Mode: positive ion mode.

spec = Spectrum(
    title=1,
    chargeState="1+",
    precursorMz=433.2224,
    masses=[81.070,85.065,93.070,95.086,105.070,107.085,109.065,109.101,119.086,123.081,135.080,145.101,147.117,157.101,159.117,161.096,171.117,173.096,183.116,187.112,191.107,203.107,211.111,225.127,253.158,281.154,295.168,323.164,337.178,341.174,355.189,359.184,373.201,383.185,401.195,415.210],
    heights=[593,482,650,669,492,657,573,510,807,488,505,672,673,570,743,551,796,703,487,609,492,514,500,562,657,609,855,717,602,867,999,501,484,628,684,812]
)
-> No annotation. Observed at 579 s.

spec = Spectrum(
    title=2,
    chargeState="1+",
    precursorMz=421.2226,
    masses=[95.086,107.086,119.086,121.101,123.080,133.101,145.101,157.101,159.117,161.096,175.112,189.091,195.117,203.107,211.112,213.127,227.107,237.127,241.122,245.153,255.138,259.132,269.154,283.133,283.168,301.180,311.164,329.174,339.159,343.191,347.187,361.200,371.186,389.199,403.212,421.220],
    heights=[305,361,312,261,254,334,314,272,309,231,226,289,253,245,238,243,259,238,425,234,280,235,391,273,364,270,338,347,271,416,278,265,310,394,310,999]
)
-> Composition C23H33O7+; not identified further. Observed at 579 s.
Fragment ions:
95.086 C7H11+
107.086 C8H11+
119.086 C9H11+
121.101 C9H13+
123.080 C8H11O+
133.101 C10H13+
145.101 C11H13+
157.101 C12H13+
159.117 C12H15+
161.096 C11H13O+
175.112 C12H15O+
189.091 C12H13O2+
195.117 C15H15+
203.107 C13H15O2+
211.112 C15H15O+
213.127 C15H17O+
227.107 C15H15O2+
241.122 C16H17O2+
245.153 C16H21O2+
255.138 C17H19O2+
259.132 C16H19O3+
269.154 C18H21O2+
283.168 C19H23O2+
301.180 C19H25O3+
311.164 C20H23O3+
329.174 C20H25O4+
339.159 C21H23O4+
343.191 C21H27O4+
347.187 C20H27O5+
361.200 C21H29O5+
371.186 C22H27O5+
403.212 C23H31O6+
421.220 C23H33O7+ (precursor)

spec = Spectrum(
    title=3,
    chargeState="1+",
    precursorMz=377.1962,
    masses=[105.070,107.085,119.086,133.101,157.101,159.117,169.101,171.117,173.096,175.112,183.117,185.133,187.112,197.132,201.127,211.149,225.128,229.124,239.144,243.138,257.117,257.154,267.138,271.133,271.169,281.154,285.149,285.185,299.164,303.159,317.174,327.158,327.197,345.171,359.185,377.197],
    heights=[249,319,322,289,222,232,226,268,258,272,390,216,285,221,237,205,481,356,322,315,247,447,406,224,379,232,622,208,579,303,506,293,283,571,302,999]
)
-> C21H29O6+; most likely C21H28O6 as [M+H]+. No structure assigned. Class: Prenol lipids. Observed at 582 s.
Fragment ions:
105.070 C8H9+
107.085 C8H11+
119.086 C9H11+
133.101 C10H13+
157.101 C12H13+
159.117 C12H15+
169.101 C13H13+
171.117 C13H15+
173.096 C12H13O+
175.112 C12H15O+
183.117 C14H15+
185.133 C14H17+
187.112 C13H15O+
197.132 C15H17+
201.127 C14H17O+
211.149 C16H19+
225.128 C16H17O+
239.144 C17H19O+
243.138 C16H19O2+
257.117 C16H17O3+
257.154 C17H21O2+
267.138 C18H19O2+
271.133 C17H19O3+
271.169 C18H23O2+
281.154 C19H21O2+
285.149 C18H21O3+
285.185 C19H25O2+
299.164 C19H23O3+
303.159 C18H23O4+
317.174 C19H25O4+
327.158 C20H23O4+
345.171 C20H25O5+
359.185 C21H27O5+
377.197 C21H29O6+ (precursor)

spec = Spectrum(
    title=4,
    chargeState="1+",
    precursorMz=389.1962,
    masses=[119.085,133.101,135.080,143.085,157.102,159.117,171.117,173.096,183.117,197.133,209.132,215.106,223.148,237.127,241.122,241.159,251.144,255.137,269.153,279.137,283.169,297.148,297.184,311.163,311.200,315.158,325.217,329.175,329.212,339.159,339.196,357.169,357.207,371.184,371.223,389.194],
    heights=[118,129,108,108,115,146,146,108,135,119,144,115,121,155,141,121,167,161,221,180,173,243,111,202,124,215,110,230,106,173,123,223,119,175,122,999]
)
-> Composition C22H29O6+; not identified further. Observed at 584 s.
Fragment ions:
119.085 C9H11+
133.101 C10H13+
135.080 C9H11O+
143.085 C11H11+
157.102 C12H13+
159.117 C12H15+
171.117 C13H15+
173.096 C12H13O+
183.117 C14H15+
197.133 C15H17+
209.132 C16H17+
215.106 C14H15O2+
223.148 C17H19+
237.127 C17H17O+
241.122 C16H17O2+
241.159 C17H21O+
255.137 C17H19O2+
269.153 C18H21O2+
283.169 C19H23O2+
297.148 C19H21O3+
297.184 C20H25O2+
311.163 C20H23O3+
311.200 C21H27O2+
315.158 C19H23O4+
329.175 C20H25O4+
339.159 C21H23O4+
357.169 C21H25O5+
389.194 C22H29O6+ (precursor)

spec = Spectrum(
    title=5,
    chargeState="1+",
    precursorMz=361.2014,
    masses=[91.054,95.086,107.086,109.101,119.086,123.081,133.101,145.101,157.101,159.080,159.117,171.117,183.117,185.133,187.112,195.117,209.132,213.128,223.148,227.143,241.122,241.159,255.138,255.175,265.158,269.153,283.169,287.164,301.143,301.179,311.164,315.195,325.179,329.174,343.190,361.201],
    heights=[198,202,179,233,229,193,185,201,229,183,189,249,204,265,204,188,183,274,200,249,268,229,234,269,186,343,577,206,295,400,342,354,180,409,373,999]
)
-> Composition C21H29O5+; not identified further. Observed at 584 s.
Fragment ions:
91.054 C7H7+
95.086 C7H11+
107.086 C8H11+
109.101 C8H13+
119.086 C9H11+
123.081 C8H11O+
133.101 C10H13+
145.101 C11H13+
157.101 C12H13+
159.080 C11H11O+
159.117 C12H15+
171.117 C13H15+
183.117 C14H15+
185.133 C14H17+
187.112 C13H15O+
195.117 C15H15+
209.132 C16H17+
213.128 C15H17O+
223.148 C17H19+
227.143 C16H19O+
241.122 C16H17O2+
241.159 C17H21O+
255.138 C17H19O2+
255.175 C18H23O+
265.158 C19H21O+
269.153 C18H21O2+
283.169 C19H23O2+
287.164 C18H23O3+
301.143 C18H21O4+
301.179 C19H25O3+
311.164 C20H23O3+
315.195 C20H27O3+
325.179 C21H25O3+
329.174 C20H25O4+
343.190 C21H27O4+
361.201 C21H29O5+ (precursor)

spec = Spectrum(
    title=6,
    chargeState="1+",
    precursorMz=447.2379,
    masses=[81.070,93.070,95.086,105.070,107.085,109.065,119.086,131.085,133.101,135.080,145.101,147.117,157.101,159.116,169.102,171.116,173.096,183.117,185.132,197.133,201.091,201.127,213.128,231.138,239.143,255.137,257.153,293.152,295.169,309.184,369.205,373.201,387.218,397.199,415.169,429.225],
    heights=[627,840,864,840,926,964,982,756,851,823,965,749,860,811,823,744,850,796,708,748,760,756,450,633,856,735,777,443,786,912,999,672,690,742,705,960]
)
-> Composition C25H35O7+; not identified further. Observed at 586 s.
Fragment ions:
81.070 C6H9+
93.070 C7H9+
95.086 C7H11+
105.070 C8H9+
107.085 C8H11+
109.065 C7H9O+
119.086 C9H11+
131.085 C10H11+
133.101 C10H13+
135.080 C9H11O+
145.101 C11H13+
147.117 C11H15+
157.101 C12H13+
159.116 C12H15+
169.102 C13H13+
171.116 C13H15+
173.096 C12H13O+
183.117 C14H15+
185.132 C14H17+
197.133 C15H17+
201.091 C13H13O2+
201.127 C14H17O+
213.128 C15H17O+
231.138 C15H19O2+
239.143 C17H19O+
255.137 C17H19O2+
257.153 C17H21O2+
295.169 C20H23O2+
369.205 C23H29O4+
373.201 C22H29O5+
387.218 C23H31O5+

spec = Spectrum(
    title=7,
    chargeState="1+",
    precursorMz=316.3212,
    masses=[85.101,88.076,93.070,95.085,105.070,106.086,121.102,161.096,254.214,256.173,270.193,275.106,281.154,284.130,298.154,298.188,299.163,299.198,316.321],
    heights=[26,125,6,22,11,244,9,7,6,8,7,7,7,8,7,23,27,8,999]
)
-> Composition C19H42NO2+; not identified further. Observed at 588 s.
Fragment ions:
85.101 C6H13+
95.085 C7H11+
316.321 C19H42NO2+ (precursor)

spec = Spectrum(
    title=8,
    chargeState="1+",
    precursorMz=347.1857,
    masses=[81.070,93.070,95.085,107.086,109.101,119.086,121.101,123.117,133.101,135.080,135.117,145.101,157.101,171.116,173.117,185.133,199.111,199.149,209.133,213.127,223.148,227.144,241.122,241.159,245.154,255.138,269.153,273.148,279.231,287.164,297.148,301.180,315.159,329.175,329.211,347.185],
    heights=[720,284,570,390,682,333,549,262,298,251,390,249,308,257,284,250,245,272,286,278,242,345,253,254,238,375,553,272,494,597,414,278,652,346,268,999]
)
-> Composition C20H27O5+; not identified further. Observed at 589 s.
Fragment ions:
81.070 C6H9+
93.070 C7H9+
95.085 C7H11+
107.086 C8H11+
109.101 C8H13+
119.086 C9H11+
121.101 C9H13+
123.117 C9H15+
133.101 C10H13+
135.080 C9H11O+
135.117 C10H15+
145.101 C11H13+
157.101 C12H13+
171.116 C13H15+
173.117 C9H17O3+
185.133 C14H17+
199.111 C14H15O+
199.149 C15H19+
209.133 C16H17+
213.127 C15H17O+
223.148 C17H19+
227.144 C16H19O+
241.122 C16H17O2+
241.159 C17H21O+
245.154 C16H21O2+
255.138 C17H19O2+
269.153 C18H21O2+
273.148 C17H21O3+
287.164 C18H23O3+
297.148 C19H21O3+
301.180 C19H25O3+
315.159 C19H23O4+
329.175 C20H25O4+
347.185 C20H27O5+ (precursor)

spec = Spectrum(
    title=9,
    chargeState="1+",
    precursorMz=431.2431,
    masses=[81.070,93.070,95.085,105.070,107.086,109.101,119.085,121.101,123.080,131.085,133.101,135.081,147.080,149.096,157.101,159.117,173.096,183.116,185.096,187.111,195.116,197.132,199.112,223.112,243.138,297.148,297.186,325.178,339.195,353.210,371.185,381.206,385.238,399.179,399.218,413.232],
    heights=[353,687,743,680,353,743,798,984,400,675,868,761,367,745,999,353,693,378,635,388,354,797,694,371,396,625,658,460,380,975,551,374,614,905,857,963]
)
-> Composition C25H35O6+; not identified further. Observed at 592 s.
Fragment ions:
81.070 C6H9+
93.070 C7H9+
95.085 C7H11+
105.070 C8H9+
107.086 C8H11+
109.101 C8H13+
119.085 C9H11+
121.101 C9H13+
123.080 C8H11O+
131.085 C10H11+
133.101 C10H13+
135.081 C9H11O+
147.080 C10H11O+
149.096 C10H13O+
157.101 C12H13+
159.117 C12H15+
173.096 C12H13O+
183.116 C14H15+
185.096 C13H13O+
187.111 C13H15O+
195.116 C15H15+
197.132 C15H17+
199.112 C14H15O+
223.112 C16H15O+
243.138 C16H19O2+
297.148 C19H21O3+
297.186 C20H25O2+
339.195 C22H27O3+
353.210 C23H29O3+
371.185 C22H27O5+
381.206 C24H29O4+
385.238 C24H33O4+
399.218 C24H31O5+
413.232 C25H33O5+

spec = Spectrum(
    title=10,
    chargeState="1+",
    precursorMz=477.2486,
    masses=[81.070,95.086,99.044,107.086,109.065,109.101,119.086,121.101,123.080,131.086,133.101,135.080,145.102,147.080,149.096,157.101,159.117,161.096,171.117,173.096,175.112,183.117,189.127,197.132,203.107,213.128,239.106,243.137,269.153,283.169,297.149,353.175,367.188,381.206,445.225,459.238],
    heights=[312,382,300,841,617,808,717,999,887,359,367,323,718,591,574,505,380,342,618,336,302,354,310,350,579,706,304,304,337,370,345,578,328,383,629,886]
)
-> No confident match or formula. Observed at 594 s.

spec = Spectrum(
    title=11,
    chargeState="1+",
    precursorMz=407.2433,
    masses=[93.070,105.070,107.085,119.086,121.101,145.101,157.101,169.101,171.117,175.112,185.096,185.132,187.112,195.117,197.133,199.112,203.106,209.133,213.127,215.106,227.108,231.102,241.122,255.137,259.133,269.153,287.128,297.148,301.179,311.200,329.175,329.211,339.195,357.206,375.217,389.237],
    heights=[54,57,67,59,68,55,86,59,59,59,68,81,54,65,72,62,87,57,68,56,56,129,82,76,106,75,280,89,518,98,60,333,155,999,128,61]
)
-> C23H35O6+; most likely C23H34O6 as [M+H]+. No structure assigned. Observed at 596 s.
Fragment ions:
93.070 C7H9+
105.070 C8H9+
107.085 C8H11+
119.086 C9H11+
121.101 C9H13+
145.101 C11H13+
157.101 C12H13+
169.101 C13H13+
171.117 C13H15+
175.112 C12H15O+
185.096 C13H13O+
185.132 C14H17+
187.112 C13H15O+
195.117 C15H15+
197.133 C15H17+
199.112 C14H15O+
203.106 C13H15O2+
209.133 C16H17+
213.127 C15H17O+
215.106 C14H15O2+
231.102 C14H15O3+
259.133 C16H19O3+
301.179 C19H25O3+
311.200 C21H27O2+
329.175 C20H25O4+
329.211 C21H29O3+
339.195 C22H27O3+
357.206 C22H29O4+
375.217 C22H31O5+

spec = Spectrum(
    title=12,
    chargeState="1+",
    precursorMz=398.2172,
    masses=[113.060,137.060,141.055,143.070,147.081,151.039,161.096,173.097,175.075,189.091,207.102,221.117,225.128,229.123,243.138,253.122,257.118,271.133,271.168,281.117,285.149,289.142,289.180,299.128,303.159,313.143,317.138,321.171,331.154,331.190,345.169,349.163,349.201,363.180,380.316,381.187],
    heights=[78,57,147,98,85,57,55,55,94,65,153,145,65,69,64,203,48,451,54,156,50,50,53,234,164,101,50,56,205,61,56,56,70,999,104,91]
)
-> C20H32NO7+; most likely C20H28O7 as [M+NH4]+. No structure assigned. Observed at 596 s.
Fragment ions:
113.060 C6H9O2+
137.060 C8H9O2+
141.055 C7H9O3+
143.070 C7H11O3+
147.081 C10H11O+
151.039 C8H7O3+
161.096 C11H13O+
173.097 C12H13O+
175.075 C11H11O2+
189.091 C12H13O2+
207.102 C12H15O3+
221.117 C13H17O3+
253.122 C17H17O2+
271.133 C17H19O3+
271.168 C18H23O2+
281.117 C18H17O3+
285.149 C18H21O3+
289.142 C17H21O4+
289.180 C18H25O3+
299.128 C18H19O4+
303.159 C18H23O4+
313.143 C19H21O4+
317.138 C18H21O5+
321.171 C18H25O5+
331.154 C19H23O5+
345.169 C20H25O5+
349.163 C19H25O6+
363.180 C20H27O6+

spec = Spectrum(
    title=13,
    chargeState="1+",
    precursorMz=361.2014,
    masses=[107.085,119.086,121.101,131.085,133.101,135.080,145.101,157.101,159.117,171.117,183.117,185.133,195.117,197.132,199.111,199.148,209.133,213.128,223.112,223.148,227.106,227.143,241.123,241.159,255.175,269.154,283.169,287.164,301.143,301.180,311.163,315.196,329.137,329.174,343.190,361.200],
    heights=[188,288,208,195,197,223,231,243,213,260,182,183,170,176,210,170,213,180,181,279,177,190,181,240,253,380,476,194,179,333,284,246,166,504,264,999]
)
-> Composition C21H29O5+; not identified further. Observed at 597 s.
Fragment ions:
107.085 C8H11+
119.086 C9H11+
121.101 C9H13+
131.085 C10H11+
133.101 C10H13+
135.080 C9H11O+
145.101 C11H13+
157.101 C12H13+
159.117 C12H15+
171.117 C13H15+
183.117 C14H15+
185.133 C14H17+
195.117 C15H15+
197.132 C15H17+
199.111 C14H15O+
199.148 C15H19+
209.133 C16H17+
213.128 C15H17O+
223.148 C17H19+
227.106 C15H15O2+
227.143 C16H19O+
241.123 C16H17O2+
241.159 C17H21O+
255.175 C18H23O+
269.154 C18H21O2+
283.169 C19H23O2+
287.164 C18H23O3+
301.143 C18H21O4+
301.180 C19H25O3+
311.163 C20H23O3+
315.196 C20H27O3+
329.174 C20H25O4+
343.190 C21H27O4+
361.200 C21H29O5+ (precursor)

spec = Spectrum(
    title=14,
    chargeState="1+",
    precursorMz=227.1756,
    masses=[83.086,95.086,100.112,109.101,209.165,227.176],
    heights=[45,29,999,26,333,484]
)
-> Composition C12H23N2O2+; not identified further. Observed at 597 s.
Fragment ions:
83.086 C6H11+
100.112 C6H14N+
209.165 C12H21N2O+
227.176 C12H23N2O2+ (precursor)

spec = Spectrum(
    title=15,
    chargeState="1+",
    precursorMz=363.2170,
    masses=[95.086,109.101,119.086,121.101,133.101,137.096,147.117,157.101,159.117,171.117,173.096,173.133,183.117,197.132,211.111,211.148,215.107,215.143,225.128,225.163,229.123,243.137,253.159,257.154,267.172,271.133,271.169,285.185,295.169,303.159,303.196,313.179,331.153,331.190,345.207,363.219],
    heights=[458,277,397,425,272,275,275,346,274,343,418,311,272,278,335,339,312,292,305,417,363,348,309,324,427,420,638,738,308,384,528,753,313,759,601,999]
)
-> Not annotated. Observed at 603 s.

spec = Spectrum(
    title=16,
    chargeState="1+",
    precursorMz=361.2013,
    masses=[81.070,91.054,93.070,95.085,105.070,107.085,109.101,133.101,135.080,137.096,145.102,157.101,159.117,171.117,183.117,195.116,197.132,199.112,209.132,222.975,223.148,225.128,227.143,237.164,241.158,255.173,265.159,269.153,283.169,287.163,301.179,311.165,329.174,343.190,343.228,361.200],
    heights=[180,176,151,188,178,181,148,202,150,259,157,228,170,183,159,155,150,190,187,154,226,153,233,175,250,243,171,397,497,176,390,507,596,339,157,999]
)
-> Composition C21H29O5+; not identified further. Observed at 605 s.
Fragment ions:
81.070 C6H9+
91.054 C7H7+
93.070 C7H9+
95.085 C7H11+
105.070 C8H9+
107.085 C8H11+
109.101 C8H13+
133.101 C10H13+
135.080 C9H11O+
137.096 C9H13O+
145.102 C11H13+
157.101 C12H13+
159.117 C12H15+
171.117 C13H15+
183.117 C14H15+
195.116 C15H15+
197.132 C15H17+
199.112 C14H15O+
209.132 C16H17+
223.148 C17H19+
225.128 C16H17O+
227.143 C16H19O+
237.164 C18H21+
241.158 C17H21O+
265.159 C19H21O+
269.153 C18H21O2+
283.169 C19H23O2+
287.163 C18H23O3+
301.179 C19H25O3+
311.165 C20H23O3+
329.174 C20H25O4+
343.190 C21H27O4+
361.200 C21H29O5+ (precursor)

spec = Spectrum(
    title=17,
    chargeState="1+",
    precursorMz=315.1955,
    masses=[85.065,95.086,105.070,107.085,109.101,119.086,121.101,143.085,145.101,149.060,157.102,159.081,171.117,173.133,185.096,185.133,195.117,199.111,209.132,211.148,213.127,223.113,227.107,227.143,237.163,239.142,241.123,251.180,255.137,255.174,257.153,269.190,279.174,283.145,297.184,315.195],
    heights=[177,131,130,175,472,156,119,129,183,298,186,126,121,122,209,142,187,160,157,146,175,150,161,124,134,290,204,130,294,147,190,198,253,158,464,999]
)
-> Composition C20H27O3+; not identified further. Observed at 606 s.
Fragment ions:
85.065 C5H9O+
95.086 C7H11+
105.070 C8H9+
107.085 C8H11+
109.101 C8H13+
119.086 C9H11+
121.101 C9H13+
143.085 C11H11+
145.101 C11H13+
149.060 C9H9O2+
157.102 C12H13+
159.081 C11H11O+
171.117 C13H15+
173.133 C13H17+
185.096 C13H13O+
185.133 C14H17+
195.117 C15H15+
199.111 C14H15O+
209.132 C16H17+
211.148 C16H19+
213.127 C15H17O+
227.107 C15H15O2+
227.143 C16H19O+
237.163 C18H21+
239.142 C17H19O+
241.123 C16H17O2+
251.180 C19H23+
255.137 C17H19O2+
255.174 C18H23O+
257.153 C17H21O2+
269.190 C19H25O+
279.174 C20H23O+
297.184 C20H25O2+
315.195 C20H27O3+ (precursor)

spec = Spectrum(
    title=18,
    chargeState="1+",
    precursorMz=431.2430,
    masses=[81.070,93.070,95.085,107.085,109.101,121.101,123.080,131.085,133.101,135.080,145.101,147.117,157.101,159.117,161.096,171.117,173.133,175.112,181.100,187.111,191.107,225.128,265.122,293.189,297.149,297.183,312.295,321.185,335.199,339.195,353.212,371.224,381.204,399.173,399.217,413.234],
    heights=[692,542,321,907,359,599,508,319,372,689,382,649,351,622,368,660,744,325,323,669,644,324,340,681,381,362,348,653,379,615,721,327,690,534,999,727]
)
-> Composition C25H35O6+; not identified further. Observed at 610 s.
Fragment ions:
81.070 C6H9+
93.070 C7H9+
95.085 C7H11+
107.085 C8H11+
109.101 C8H13+
121.101 C9H13+
123.080 C8H11O+
131.085 C10H11+
133.101 C10H13+
135.080 C9H11O+
145.101 C11H13+
147.117 C11H15+
157.101 C12H13+
159.117 C12H15+
161.096 C11H13O+
171.117 C13H15+
173.133 C13H17+
175.112 C12H15O+
181.100 C14H13+
187.111 C13H15O+
191.107 C12H15O2+
225.128 C16H17O+
293.189 C21H25O+
297.149 C19H21O3+
321.185 C22H25O2+
339.195 C22H27O3+
353.212 C23H29O3+
399.217 C24H31O5+

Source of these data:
Source given for the study: environmental samples
Mass spectrometer: Q Exactive
Study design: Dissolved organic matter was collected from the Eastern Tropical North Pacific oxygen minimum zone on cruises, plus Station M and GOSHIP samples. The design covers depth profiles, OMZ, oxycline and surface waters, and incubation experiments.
Extract: solid phase extraction (PPL), methanol
Method: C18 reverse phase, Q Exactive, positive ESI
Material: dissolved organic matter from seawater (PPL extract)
Project: Lab ETNP 2017 and 2018
Keywords: DOM, marine metabolomes
Repository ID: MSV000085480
